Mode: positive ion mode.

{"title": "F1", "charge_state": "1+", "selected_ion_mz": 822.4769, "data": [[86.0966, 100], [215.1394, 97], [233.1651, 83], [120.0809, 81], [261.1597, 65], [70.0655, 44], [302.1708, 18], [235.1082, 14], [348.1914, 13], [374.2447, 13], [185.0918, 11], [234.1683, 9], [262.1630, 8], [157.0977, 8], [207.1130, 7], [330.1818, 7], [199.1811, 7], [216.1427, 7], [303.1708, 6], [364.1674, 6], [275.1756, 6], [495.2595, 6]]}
C43H64N7O9+; most likely C43H63N7O9 as [M+H]+. No structure assigned. Estimated probability 0.92. It comes off at 3.4 min.
Peaks: 374.2447 C21H32N3O3+; 330.1818 C18H24N3O3+; 303.1708 C17H23N2O3+; 275.1756 C16H23N2O2+; 261.1597 C15H21N2O2+; 235.1082 C12H15N2O3+; 233.1651 C14H21N2O+; 215.1394 C10H19N2O3+; 207.1130 C11H15N2O2+; 199.1811 C11H23N2O+; 185.0918 C8H13N2O3+; 157.0977 C7H13N2O2+; 86.0966 C5H12N+; 70.0655 C4H8N+

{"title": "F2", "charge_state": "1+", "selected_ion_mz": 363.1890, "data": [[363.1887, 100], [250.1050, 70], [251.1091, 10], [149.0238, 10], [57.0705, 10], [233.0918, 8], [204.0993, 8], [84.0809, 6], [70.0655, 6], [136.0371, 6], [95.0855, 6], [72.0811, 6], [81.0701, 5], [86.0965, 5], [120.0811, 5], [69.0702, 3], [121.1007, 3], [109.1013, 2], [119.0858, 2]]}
C17H28N2NaO5+; most likely C17H28N2O5 as [M+Na]+. No structure assigned. Estimated probability 0.96. It comes off at 3.5 min.
Peaks: 363.1887 precursor; 250.1050 C11H17NNaO4+; 204.0993 C10H15NNaO2+; 149.0238 C8H5O3+; 136.0371 C5H7NNaO2+; 95.0855 C7H11+; 86.0965 C5H12N+; 84.0809 C5H10N+; 81.0701 C6H9+; 72.0811 C4H10N+; 70.0655 C4H8N+; 69.0702 C5H9+; 57.0705 C4H9+

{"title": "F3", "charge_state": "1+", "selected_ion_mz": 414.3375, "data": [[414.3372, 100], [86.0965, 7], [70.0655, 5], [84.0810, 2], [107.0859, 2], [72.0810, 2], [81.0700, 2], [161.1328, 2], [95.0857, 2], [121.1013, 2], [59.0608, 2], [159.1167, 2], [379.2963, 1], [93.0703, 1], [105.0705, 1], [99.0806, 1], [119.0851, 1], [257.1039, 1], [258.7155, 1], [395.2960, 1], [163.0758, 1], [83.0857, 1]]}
Composition C27H44NO2+; not identified further. Estimated probability 0.92. It comes off at 3.6 min.
Peaks: 414.3372 precursor; 163.0758 C10H11O2+; 161.1328 C12H17+; 159.1167 C12H15+; 121.1013 C9H13+; 119.0851 C9H11+; 107.0859 C8H11+; 105.0705 C8H9+; 99.0806 C6H11O+; 95.0857 C7H11+; 93.0703 C7H9+; 86.0965 C5H12N+; 84.0810 C5H10N+; 83.0857 C6H11+; 81.0700 C6H9+; 72.0810 C4H10N+; 70.0655 C4H8N+
Structure candidates for C27H43NO2 [M+H]+, most likely first: Solasodine, CC1CCC2(NC1)OC1CC3C4CC=C5CC(O)CCC5(C)C4CCC3(C)C1C2C: 25%; Petiline, CC1CCC(C(C)C2CCC3C4CC(=O)C5CC(O)CCC5(C)C4CCC23C)=NC1: 3%; something else: 72%

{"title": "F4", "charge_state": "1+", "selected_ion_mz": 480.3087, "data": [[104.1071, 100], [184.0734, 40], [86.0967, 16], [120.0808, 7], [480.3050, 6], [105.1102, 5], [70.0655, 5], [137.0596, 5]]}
Level 3: LPC 15:1 | C23H46NO7P | [M+H]+. It comes off at 3.7 min.
Peaks: 480.3050 precursor; 184.0734 C5H15NO4P+; 137.0596 C8H9O2+; 104.1071 C5H14NO+; 86.0967 C5H12N+; 70.0655 C4H8N+

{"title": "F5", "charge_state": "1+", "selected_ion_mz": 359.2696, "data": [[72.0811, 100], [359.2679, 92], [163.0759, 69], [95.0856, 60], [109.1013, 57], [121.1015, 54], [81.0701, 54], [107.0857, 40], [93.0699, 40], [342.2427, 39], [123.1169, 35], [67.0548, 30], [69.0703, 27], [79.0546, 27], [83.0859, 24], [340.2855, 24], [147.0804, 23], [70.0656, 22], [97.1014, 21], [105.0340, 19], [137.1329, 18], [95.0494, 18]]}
Ion formula probably C22H35N2O2+. Estimated probability 0.54. It comes off at 3.7 min.
Peaks: 359.2679 precursor; 342.2427 C22H32NO2+ (loss of NH3); 163.0759 C10H11O2+; 147.0804 C10H11O+; 137.1329 C10H17+; 123.1169 C9H15+; 121.1015 C9H13+; 109.1013 C8H13+; 107.0857 C8H11+; 105.0340 C7H5O+; 97.1014 C7H13+; 95.0856 C7H11+; 95.0494 C6H7O+; 93.0699 C7H9+; 83.0859 C6H11+; 81.0701 C6H9+; 79.0546 C6H7+; 72.0811 C4H10N+; 70.0656 C4H8N+; 69.0703 C5H9+; 67.0548 C5H7+

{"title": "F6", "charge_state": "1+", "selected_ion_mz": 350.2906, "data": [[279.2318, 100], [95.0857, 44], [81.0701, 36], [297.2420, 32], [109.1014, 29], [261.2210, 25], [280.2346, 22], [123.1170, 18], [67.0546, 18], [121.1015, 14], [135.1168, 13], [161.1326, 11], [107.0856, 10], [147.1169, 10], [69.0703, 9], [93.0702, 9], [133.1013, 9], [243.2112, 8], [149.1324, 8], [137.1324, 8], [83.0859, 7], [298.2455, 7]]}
C18H40NO5+; most likely C18H36O5 as [M+NH4]+. No structure assigned. Class: Fatty Acyls. Estimated probability 0.95. It comes off at 3.8 min.
Peaks: 297.2420 C18H33O3+ (loss of 2 H2O + NH3); 279.2318 C18H31O2+ (loss of H9NO3); 261.2210 C18H29O+ (loss of H11NO4); 161.1326 C12H17+; 149.1324 C11H17+; 147.1169 C11H15+; 137.1324 C10H17+; 135.1168 C10H15+; 133.1013 C10H13+; 123.1170 C9H15+; 121.1015 C9H13+; 109.1014 C8H13+; 107.0856 C8H11+; 95.0857 C7H11+; 93.0702 C7H9+; 83.0859 C6H11+; 81.0701 C6H9+; 69.0703 C5H9+; 67.0546 C5H7+
Structure candidates for C18H36O5 [M+NH4]+, most likely first: Isophloionolic acid, O=C(O)CCCCCCCC(O)C(O)CCCCCCCCO: 19%; something else: 81%

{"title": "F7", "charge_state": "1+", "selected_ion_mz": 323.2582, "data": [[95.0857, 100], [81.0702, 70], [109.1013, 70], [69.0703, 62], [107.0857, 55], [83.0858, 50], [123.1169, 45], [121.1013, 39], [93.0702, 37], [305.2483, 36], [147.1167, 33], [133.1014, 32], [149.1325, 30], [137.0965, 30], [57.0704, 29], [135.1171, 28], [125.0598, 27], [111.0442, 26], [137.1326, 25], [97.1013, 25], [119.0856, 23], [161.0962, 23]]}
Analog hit: FA 18:1;O2 | [M+H-H2O]+ | delta +26.0157 | +C2H2. That gives C20H35O3+. The link is tentative. It comes off at 3.9 min.
Peaks: 305.2483 C20H33O2+ (loss of H2O); 161.0962 C11H13O+; 149.1325 C11H17+; 147.1167 C11H15+; 137.1326 C10H17+; 137.0965 C9H13O+; 135.1171 C10H15+; 133.1014 C10H13+; 123.1169 C9H15+; 121.1013 C9H13+; 119.0856 C9H11+; 109.1013 C8H13+; 107.0857 C8H11+; 97.1013 C7H13+; 95.0857 C7H11+; 93.0702 C7H9+; 83.0858 C6H11+; 81.0702 C6H9+; 69.0703 C5H9+; 57.0704 C4H9+

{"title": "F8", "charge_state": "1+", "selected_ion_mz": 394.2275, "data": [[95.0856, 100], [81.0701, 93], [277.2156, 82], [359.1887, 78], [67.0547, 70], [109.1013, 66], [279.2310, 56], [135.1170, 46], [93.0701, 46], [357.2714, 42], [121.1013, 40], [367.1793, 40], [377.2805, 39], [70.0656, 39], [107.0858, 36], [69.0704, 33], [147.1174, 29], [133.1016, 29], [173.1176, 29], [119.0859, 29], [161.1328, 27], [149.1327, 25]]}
Composition C18H36NO6S+; not identified further. Estimated probability 0.97. It comes off at 3.9 min.
Peaks: 359.1887 C18H31O5S+ (loss of H2O + NH3); 173.1176 C9H17O3+; 161.1328 C12H17+; 149.1327 C11H17+; 147.1174 C11H15+; 135.1170 C10H15+; 133.1016 C10H13+; 121.1013 C9H13+; 119.0859 C9H11+; 109.1013 C8H13+; 107.0858 C8H11+; 95.0856 C7H11+; 93.0701 C7H9+; 81.0701 C6H9+; 69.0704 C5H9+; 67.0547 C5H7+

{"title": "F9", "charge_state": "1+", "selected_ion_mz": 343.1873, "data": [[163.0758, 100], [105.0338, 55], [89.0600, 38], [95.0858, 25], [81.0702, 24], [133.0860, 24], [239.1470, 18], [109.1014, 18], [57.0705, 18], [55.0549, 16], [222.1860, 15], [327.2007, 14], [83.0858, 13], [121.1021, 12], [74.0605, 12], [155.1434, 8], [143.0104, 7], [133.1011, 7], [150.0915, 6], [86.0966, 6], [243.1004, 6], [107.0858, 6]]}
Composition C19H28NaO4+; not identified further. Another ion of the same compound would help confirm this. Estimated probability 0.93. It comes off at 4.1 min.
Peaks: 243.1004 C13H16NaO3+; 163.0758 C10H11O2+; 155.1434 C10H19O+; 143.0104 C7H4NaO2+; 133.1011 C10H13+; 121.1021 C9H13+; 109.1014 C8H13+; 107.0858 C8H11+; 105.0338 C7H5O+; 95.0858 C7H11+; 83.0858 C6H11+; 81.0702 C6H9+; 57.0705 C4H9+; 55.0549 C4H7+

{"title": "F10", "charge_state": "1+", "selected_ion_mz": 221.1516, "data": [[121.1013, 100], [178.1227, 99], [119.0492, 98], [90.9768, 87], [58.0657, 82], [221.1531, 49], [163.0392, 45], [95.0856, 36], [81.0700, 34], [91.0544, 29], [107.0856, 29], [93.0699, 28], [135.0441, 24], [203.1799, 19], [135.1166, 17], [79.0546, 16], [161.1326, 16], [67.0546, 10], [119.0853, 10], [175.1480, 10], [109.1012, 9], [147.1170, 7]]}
Composition C14H21O2+; not identified further. Estimated probability 0.99. It comes off at 4.4 min.
Peaks: 221.1531 precursor; 175.1480 C13H19+ (loss of CH2O2); 161.1326 C12H17+ (loss of C2H4O2); 147.1170 C11H15+ (loss of C3H6O2); 135.1166 C10H15+ (loss of C4H6O2); 135.0441 C8H7O2+ (loss of C6H14); 121.1013 C9H13+; 119.0853 C9H11+; 119.0492 C8H7O+; 109.1012 C8H13+; 107.0856 C8H11+; 95.0856 C7H11+; 93.0699 C7H9+; 91.0544 C7H7+; 81.0700 C6H9+; 79.0546 C6H7+; 67.0546 C5H7+

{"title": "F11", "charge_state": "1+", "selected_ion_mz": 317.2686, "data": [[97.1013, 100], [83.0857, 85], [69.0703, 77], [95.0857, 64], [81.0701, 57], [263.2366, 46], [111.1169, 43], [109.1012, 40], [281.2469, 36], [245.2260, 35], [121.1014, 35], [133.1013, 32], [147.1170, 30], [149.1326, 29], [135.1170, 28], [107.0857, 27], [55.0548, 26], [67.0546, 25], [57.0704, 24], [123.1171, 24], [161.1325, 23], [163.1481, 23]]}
C18H37O4+; most likely C18H36O4 as [M+H]+. No structure assigned. Estimated probability 0.97. It comes off at 4.5 min.
Peaks: 281.2469 C18H33O2+ (loss of 2 H2O); 263.2366 C18H31O+ (loss of 3 H2O); 245.2260 C18H29+ (loss of H8O4); 163.1481 C12H19+; 161.1325 C12H17+; 149.1326 C11H17+; 147.1170 C11H15+; 135.1170 C10H15+; 133.1013 C10H13+; 123.1171 C9H15+; 121.1014 C9H13+; 111.1169 C8H15+; 109.1012 C8H13+; 107.0857 C8H11+; 97.1013 C7H13+; 95.0857 C7H11+; 83.0857 C6H11+; 81.0701 C6H9+; 69.0703 C5H9+; 67.0546 C5H7+; 57.0704 C4H9+; 55.0548 C4H7+

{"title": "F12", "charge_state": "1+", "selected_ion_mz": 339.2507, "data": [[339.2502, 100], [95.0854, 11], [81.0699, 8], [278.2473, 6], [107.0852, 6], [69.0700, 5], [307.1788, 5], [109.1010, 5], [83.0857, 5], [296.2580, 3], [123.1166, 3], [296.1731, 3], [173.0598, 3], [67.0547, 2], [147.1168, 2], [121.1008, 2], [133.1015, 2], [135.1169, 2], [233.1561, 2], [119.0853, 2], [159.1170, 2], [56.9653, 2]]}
C18H36NaO4+; most likely C18H36O4 as [M+Na]+. No structure assigned. Another ion of the same compound would help confirm this. Estimated probability 0.93. It comes off at 4.5 min.
Peaks: 339.2502 precursor; 159.1170 C12H15+; 147.1168 C11H15+; 135.1169 C10H15+; 133.1015 C10H13+; 123.1166 C9H15+; 121.1008 C9H13+; 119.0853 C9H11+; 109.1010 C8H13+; 107.0852 C8H11+; 95.0854 C7H11+; 83.0857 C6H11+; 81.0699 C6H9+; 69.0700 C5H9+; 67.0547 C5H7+

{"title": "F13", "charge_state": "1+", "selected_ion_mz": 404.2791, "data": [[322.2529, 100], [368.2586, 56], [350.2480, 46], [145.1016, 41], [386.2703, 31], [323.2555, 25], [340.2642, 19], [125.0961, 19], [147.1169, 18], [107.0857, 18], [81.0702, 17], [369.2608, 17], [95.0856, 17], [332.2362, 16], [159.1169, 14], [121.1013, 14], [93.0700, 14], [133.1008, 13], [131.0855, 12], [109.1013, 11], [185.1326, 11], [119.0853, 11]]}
C24H38NO4+; most likely C24H37NO4 as [M+H]+. No structure assigned. Class: Steroids and steroid derivatives. Estimated probability 0.95. It comes off at 4.6 min.
Peaks: 386.2703 C24H36NO3+ (loss of H2O); 368.2586 C24H34NO2+ (loss of 2 H2O); 350.2480 C24H32NO+ (loss of 3 H2O); 340.2642 C23H34NO+ (loss of CH2O2 + H2O); 332.2362 C24H30N+ (loss of H8O4); 322.2529 C23H32N+ (loss of CH6O4); 185.1326 C14H17+; 159.1169 C12H15+; 147.1169 C11H15+; 145.1016 C11H13+; 133.1008 C10H13+; 131.0855 C10H11+; 125.0961 C8H13O+; 121.1013 C9H13+; 119.0853 C9H11+; 109.1013 C8H13+; 107.0857 C8H11+; 95.0856 C7H11+; 93.0700 C7H9+; 81.0702 C6H9+

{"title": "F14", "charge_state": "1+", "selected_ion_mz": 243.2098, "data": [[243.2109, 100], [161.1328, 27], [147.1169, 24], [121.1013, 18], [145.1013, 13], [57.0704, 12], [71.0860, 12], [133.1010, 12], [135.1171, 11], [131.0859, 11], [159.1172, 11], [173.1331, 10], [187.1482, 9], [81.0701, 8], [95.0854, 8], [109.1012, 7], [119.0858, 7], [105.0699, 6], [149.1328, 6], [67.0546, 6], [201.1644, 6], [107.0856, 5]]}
Composition C18H27+; not identified further. Estimated probability 1.00. It comes off at 4.7 min.
Peaks: 243.2109 precursor; 201.1644 C15H21+ (loss of C3H6); 187.1482 C14H19+ (loss of C4H8); 173.1331 C13H17+ (loss of C5H10); 161.1328 C12H17+ (loss of C6H10); 159.1172 C12H15+ (loss of C6H12); 149.1328 C11H17+ (loss of C7H10); 147.1169 C11H15+ (loss of C7H12); 145.1013 C11H13+ (loss of C7H14); 135.1171 C10H15+; 133.1010 C10H13+; 131.0859 C10H11+; 121.1013 C9H13+; 119.0858 C9H11+; 109.1012 C8H13+; 107.0856 C8H11+; 105.0699 C8H9+; 95.0854 C7H11+; 81.0701 C6H9+; 71.0860 C5H11+; 67.0546 C5H7+; 57.0704 C4H9+
Structure candidates for C18H28O [M+H-H2O]+, most likely first: CCC=CCC=CCC=CC=CC(O)CC=CCC (in silico): 4%; CCC=CCC=CC=CC(O)CC=CCC=CCC (in silico): 3%; CCC=CCC=CCC=CCC=CC=CC(O)CC (in silico): 3%; something else: 90%

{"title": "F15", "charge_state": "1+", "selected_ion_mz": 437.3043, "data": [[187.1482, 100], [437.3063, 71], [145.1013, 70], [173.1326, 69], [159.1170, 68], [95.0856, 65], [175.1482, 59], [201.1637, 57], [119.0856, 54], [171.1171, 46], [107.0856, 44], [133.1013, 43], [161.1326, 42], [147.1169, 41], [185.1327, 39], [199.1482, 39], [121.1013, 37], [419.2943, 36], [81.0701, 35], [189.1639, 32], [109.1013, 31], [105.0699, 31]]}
Composition C29H41O3+; not identified further. Estimated probability 1.00. It comes off at 4.7 min.
Peaks: 437.3063 precursor; 419.2943 C29H39O2+ (loss of H2O); 201.1637 C15H21+; 199.1482 C15H19+; 189.1639 C14H21+; 187.1482 C14H19+; 185.1327 C14H17+; 175.1482 C13H19+; 173.1326 C13H17+; 171.1171 C13H15+; 161.1326 C12H17+; 159.1170 C12H15+; 147.1169 C11H15+; 145.1013 C11H13+; 133.1013 C10H13+; 121.1013 C9H13+; 119.0856 C9H11+; 109.1013 C8H13+; 107.0856 C8H11+; 105.0699 C8H9+; 95.0856 C7H11+; 81.0701 C6H9+

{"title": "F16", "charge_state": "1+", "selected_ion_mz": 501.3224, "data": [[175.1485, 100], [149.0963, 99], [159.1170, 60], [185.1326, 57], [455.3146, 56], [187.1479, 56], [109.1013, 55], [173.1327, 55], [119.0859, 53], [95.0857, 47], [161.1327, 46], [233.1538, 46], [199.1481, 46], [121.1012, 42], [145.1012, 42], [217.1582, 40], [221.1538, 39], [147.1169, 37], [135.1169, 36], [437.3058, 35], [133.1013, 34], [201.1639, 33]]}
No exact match. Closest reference: Arjungenin, CC1(C)CCC2(C(=O)O)CCC3(C)C(=CCC4C5(C)CC(O)C(O)C(C)(CO)C5CCC43C)C2C1O ([M+H-H2O]+ 487.3418), shifted by +13.9793 (+O -H2). That gives C30H45O6+. The formula is firmer than the structure. It comes off at 4.7 min.
Peaks: 221.1538 C14H21O2+; 217.1582 C15H21O+; 201.1639 C15H21+; 199.1481 C15H19+; 187.1479 C14H19+; 185.1326 C14H17+; 175.1485 C13H19+; 173.1327 C13H17+; 161.1327 C12H17+; 159.1170 C12H15+; 149.0963 C10H13O+; 147.1169 C11H15+; 145.1012 C11H13+; 135.1169 C10H15+; 133.1013 C10H13+; 121.1012 C9H13+; 119.0859 C9H11+; 109.1013 C8H13+; 95.0857 C7H11+

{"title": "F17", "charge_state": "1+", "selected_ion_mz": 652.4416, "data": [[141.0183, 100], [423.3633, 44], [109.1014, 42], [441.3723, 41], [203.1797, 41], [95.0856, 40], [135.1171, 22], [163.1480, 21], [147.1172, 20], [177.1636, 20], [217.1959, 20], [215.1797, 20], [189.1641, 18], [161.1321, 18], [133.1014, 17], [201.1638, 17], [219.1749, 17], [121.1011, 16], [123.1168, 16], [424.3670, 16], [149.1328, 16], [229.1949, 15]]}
C36H62NO9+; most likely C36H58O9 as [M+NH4]+. No structure assigned. Estimated probability 0.96. It comes off at 4.8 min.
Peaks: 441.3723 C30H49O2+; 423.3633 C30H47O+; 229.1949 C17H25+; 219.1749 C15H23O+; 217.1959 C16H25+; 215.1797 C16H23+; 203.1797 C15H23+; 201.1638 C15H21+; 189.1641 C14H21+; 177.1636 C13H21+; 163.1480 C12H19+; 161.1321 C12H17+; 149.1328 C11H17+; 147.1172 C11H15+; 141.0183 C6H5O4+; 135.1171 C10H15+; 133.1014 C10H13+; 123.1168 C9H15+; 121.1011 C9H13+; 109.1014 C8H13+; 95.0856 C7H11+

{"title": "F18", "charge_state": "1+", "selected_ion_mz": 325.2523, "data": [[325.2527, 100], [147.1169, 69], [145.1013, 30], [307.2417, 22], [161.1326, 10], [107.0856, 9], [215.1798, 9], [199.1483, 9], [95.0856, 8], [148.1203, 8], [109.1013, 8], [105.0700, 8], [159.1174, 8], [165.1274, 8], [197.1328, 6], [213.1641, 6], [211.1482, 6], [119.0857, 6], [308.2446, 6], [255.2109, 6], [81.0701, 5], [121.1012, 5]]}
Composition C23H33O+; not identified further. Estimated probability 0.99. It comes off at 4.8 min.
Peaks: 325.2527 precursor; 307.2417 C23H31+ (loss of H2O); 255.2109 C19H27+ (loss of C4H6O); 215.1798 C16H23+; 213.1641 C16H21+; 211.1482 C16H19+; 199.1483 C15H19+; 197.1328 C15H17+; 165.1274 C11H17O+; 161.1326 C12H17+; 159.1174 C12H15+; 147.1169 C11H15+; 145.1013 C11H13+; 121.1012 C9H13+; 119.0857 C9H11+; 109.1013 C8H13+; 107.0856 C8H11+; 105.0700 C8H9+; 95.0856 C7H11+; 81.0701 C6H9+

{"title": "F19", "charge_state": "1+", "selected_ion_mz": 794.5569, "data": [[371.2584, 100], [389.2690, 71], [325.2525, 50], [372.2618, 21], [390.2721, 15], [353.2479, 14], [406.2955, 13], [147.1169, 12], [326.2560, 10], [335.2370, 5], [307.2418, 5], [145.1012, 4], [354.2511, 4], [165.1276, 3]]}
Composition C48H76NO8+; not identified further. Another ion of the same compound would help confirm this. Estimated probability 0.94. It comes off at 4.8 min.
Peaks: 406.2955 C24H40NO4+; 389.2690 C24H37O4+; 371.2584 C24H35O3+; 353.2479 C24H33O2+; 335.2370 C24H31O+; 325.2525 C23H33O+; 307.2418 C23H31+; 147.1169 C11H15+; 145.1012 C11H13+

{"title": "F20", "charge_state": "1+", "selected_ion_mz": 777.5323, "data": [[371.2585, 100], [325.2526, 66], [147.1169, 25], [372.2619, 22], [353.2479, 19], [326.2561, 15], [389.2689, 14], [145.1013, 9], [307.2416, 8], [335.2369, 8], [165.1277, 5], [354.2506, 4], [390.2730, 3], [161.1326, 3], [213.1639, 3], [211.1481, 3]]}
Composition C48H73O8+; not identified further. Estimated probability 1.00. It comes off at 4.8 min.
Peaks: 389.2689 C24H37O4+; 371.2585 C24H35O3+; 353.2479 C24H33O2+; 335.2369 C24H31O+; 325.2526 C23H33O+; 307.2416 C23H31+; 165.1277 C11H17O+; 147.1169 C11H15+; 145.1013 C11H13+

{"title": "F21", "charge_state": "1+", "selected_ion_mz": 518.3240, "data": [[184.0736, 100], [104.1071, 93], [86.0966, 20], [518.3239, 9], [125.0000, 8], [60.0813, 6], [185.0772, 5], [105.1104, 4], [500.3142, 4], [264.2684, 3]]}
Level 3: LPC 18:3 | C26H48NO7P | [M+H]+. Double-bond position and branching are not determined. It comes off at 4.9 min.
Peaks: 518.3239 precursor; 184.0736 C5H15NO4P+; 125.0000 C2H6O4P+; 104.1071 C5H14NO+; 86.0966 C5H12N+; 60.0813 C3H10N+

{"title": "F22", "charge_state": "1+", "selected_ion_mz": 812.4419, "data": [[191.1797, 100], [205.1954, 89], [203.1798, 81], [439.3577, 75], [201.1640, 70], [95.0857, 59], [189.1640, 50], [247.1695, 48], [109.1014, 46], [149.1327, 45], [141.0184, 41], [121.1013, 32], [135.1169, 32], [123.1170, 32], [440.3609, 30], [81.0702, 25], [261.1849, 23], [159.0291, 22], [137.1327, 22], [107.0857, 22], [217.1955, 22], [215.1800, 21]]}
C41H66NO15+; most likely C41H62O15 as [M+NH4]+. No structure assigned. Estimated probability 0.93. It comes off at 4.9 min.
Peaks: 439.3577 C30H47O2+; 261.1849 C17H25O2+; 247.1695 C16H23O2+; 217.1955 C16H25+; 215.1800 C16H23+; 205.1954 C15H25+; 203.1798 C15H23+; 201.1640 C15H21+; 191.1797 C14H23+; 189.1640 C14H21+; 159.0291 C6H7O5+; 149.1327 C11H17+; 141.0184 C6H5O4+; 137.1327 C10H17+; 135.1169 C10H15+; 123.1170 C9H15+; 121.1013 C9H13+; 109.1014 C8H13+; 107.0857 C8H11+; 95.0857 C7H11+; 81.0702 C6H9+
Structure candidates for C41H62O15 [M+NH4]+, most likely first: Betavulgaroside IV, CC1(C)CCC2(C(=O)O)CCC3(C)C(=CCC4C5(C)CCC(OC6OC(C(=O)O)C(O)C(OC(OCC(=O)O)C(O)C(=O)O)C6O)C(C)(C)C5CCC43C)C2C1: 43%; CC1C(OC2OC(C(=O)O)C(O)C(O)C2OC2OC(C(=O)O)C(O)C(O)C2O)CCC2(C)C1CCC1(C)C2CC=C2C3CC(C)(C(=O)O)CCC3(C)CCC21C: 7%; something else: 50%

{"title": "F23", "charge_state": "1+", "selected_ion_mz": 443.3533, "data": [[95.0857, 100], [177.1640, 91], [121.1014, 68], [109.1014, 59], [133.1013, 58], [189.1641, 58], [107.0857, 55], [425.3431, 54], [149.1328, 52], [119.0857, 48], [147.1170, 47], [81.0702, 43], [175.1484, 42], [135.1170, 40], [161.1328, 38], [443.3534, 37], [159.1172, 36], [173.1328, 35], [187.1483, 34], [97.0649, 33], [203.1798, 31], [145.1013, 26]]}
Level 3: related to the [M+H]+ ion of Soyaspongenol C, CC1(C)C=CC2(C)CCC3(C)C(=CCC4C5(C)CCC(O)C(C)(CO)C5CCC43C)C2C1, with +O -CH2 (+1.9793 Da). Likely C29H46O3, observed as [M+H]+. Treat the relationship as a lead only. It comes off at 5.0 min.
Peaks: 443.3534 precursor; 425.3431 C29H45O2+ (loss of H2O); 203.1798 C15H23+; 189.1641 C14H21+; 187.1483 C14H19+; 177.1640 C13H21+; 175.1484 C13H19+; 173.1328 C13H17+; 161.1328 C12H17+; 159.1172 C12H15+; 149.1328 C11H17+; 147.1170 C11H15+; 145.1013 C11H13+; 135.1170 C10H15+; 133.1013 C10H13+; 121.1014 C9H13+; 119.0857 C9H11+; 109.1014 C8H13+; 107.0857 C8H11+; 97.0649 C6H9O+; 95.0857 C7H11+; 81.0702 C6H9+

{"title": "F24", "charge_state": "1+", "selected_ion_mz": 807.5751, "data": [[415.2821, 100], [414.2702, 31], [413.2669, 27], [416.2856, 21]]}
Composition C48H80NaO8+; not identified further. Class: Steroids and steroid derivatives. Estimated probability 1.00. It comes off at 5.0 min.

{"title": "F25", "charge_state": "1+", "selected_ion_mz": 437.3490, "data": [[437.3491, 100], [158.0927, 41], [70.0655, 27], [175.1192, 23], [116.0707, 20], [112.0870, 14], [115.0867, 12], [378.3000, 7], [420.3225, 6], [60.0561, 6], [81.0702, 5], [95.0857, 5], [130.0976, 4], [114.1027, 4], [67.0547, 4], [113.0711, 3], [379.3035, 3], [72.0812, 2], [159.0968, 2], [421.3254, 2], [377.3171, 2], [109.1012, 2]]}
C24H45N4O3+; most likely C24H44N4O3 as [M+H]+. No structure assigned. Class: Carboxylic acids and derivatives. Estimated probability 0.99. It comes off at 5.0 min.
Peaks: 437.3491 precursor; 420.3225 C24H42N3O3+ (loss of NH3); 378.3000 C23H40NO3+ (loss of CH5N3); 377.3171 C23H41N2O2+ (loss of CH4N2O); 175.1192 C6H15N4O2+; 158.0927 C6H12N3O2+; 130.0976 C5H12N3O+; 116.0707 C5H10NO2+; 115.0867 C5H11N2O+; 114.1027 C5H12N3+; 113.0711 C5H9N2O+; 112.0870 C5H10N3+; 109.1012 C8H13+; 95.0857 C7H11+; 81.0702 C6H9+; 72.0812 C4H10N+; 70.0655 C4H8N+; 67.0547 C5H7+

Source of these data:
Organism or sample type: Mus musculus
Acquired on: Q Exactive
Preparation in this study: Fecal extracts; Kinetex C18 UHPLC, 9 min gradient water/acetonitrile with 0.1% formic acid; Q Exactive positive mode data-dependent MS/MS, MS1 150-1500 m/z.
This injection: material: feces; method: C18 UHPLC, Q Exactive, positive mode; strain: C57BL/6N
Title: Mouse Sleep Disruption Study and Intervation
